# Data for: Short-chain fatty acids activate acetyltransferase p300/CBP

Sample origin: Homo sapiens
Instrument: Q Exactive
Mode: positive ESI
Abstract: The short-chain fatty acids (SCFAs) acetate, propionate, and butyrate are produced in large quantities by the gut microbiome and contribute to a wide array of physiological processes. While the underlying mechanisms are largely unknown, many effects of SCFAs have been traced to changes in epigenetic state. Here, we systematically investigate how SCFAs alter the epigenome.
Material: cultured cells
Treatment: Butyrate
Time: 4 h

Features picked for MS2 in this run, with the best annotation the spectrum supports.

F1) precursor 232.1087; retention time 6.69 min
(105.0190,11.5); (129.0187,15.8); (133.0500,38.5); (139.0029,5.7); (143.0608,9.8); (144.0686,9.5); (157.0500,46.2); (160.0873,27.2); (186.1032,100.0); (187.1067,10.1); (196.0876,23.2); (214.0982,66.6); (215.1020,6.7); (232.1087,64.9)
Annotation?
Ion C12H14N3O2+, likely [M+H]+ of C12H13N3O2; structure open. (p = 0.95).
Peaks: 143.0608 C9H7N2+ | 160.0873 C9H10N3+ | 186.1032 C11H12N3+ | 196.0876 C12H10N3+ | 214.0982 C12H12N3O+ | 232.1087 C12H14N3O2+ precursor
Ranked candidates for C12H13N3O2 [M+H]+: 0.17 CC(O)C(=O)NNc1ccc2ccccc2n1 (in silico) | 0.83 something else

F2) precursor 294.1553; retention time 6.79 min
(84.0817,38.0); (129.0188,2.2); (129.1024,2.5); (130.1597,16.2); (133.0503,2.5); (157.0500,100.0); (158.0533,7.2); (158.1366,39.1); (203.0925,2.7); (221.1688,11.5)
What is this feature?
Ion formula C12H24NO7+; adduct and structure open. Likely class: Carboxylic acids and derivatives. (p = 0.99)

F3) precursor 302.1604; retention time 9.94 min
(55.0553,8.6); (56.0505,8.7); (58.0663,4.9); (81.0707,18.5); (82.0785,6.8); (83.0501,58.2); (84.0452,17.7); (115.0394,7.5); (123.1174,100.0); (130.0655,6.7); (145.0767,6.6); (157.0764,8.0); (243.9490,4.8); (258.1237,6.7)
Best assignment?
Ion formula C14H24NO6+; adduct and structure open. (p = 0.96).
Peaks: 55.0553 C4H7+ | 56.0505 C3H6N+ | 58.0663 C3H8N+ | 81.0707 C6H9+ | 83.0501 C5H7O+ | 84.0452 C4H6NO+ | 115.0394 C5H7O3+ | 123.1174 C9H15+ | 130.0655 C9H8N+

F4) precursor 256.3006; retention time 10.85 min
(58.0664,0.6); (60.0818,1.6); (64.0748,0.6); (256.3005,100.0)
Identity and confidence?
Ion formula C17H38N+; adduct and structure open. Likely class: Organonitrogen compounds. (p = 1.00).
Peaks: 60.0818 C3H10N+ | 256.3005 C17H38N+ precursor

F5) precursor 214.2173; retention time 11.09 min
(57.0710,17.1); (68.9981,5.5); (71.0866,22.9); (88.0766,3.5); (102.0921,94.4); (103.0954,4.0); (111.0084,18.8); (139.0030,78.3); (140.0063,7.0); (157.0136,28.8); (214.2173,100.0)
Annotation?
Ion C13H28NO+, likely [M+H]+ of C13H27NO; structure open. (p = 0.96).
Peaks: 57.0710 C4H9+ | 71.0866 C5H11+ | 102.0921 C5H12NO+ | 214.2173 C13H28NO+ precursor
Ranked candidates for C13H27NO [M+H]+: 0.10 N-octylpentanamide, CCCCCCCCNC(=O)CCCC | 0.04 3-methyl-N-octylbutanamide, CCCCCCCCNC(=O)CC(C)C | 0.86 something else
